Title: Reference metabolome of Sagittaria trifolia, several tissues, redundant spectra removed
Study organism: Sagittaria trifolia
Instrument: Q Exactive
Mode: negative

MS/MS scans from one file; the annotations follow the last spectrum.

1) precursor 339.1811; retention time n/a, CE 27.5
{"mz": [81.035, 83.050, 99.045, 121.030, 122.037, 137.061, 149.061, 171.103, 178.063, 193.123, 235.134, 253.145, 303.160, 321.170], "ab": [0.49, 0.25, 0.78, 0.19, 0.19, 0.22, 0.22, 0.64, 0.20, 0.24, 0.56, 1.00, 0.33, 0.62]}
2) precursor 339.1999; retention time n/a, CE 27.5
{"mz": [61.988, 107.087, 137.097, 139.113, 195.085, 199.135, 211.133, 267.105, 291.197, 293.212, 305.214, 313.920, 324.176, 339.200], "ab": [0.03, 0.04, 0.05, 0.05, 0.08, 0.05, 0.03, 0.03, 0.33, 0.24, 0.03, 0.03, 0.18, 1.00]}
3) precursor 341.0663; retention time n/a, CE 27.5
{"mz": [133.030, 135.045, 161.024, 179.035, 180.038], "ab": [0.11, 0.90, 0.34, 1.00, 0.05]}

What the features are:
1 (339.1811): Ion formula C18H27O6-; adduct and structure open.
2 (339.1999): Main product ions: 293.212 C18H29O3-, 291.197 C18H27O3-, 199.135 C11H19O3-, 195.085 C11H15OS-. Best ion formula, uncertain: C19H31O3S-.
3 (341.0663): Ion formula C18H13O7-; adduct and structure open. Likely class: Cinnamic acids and derivatives.
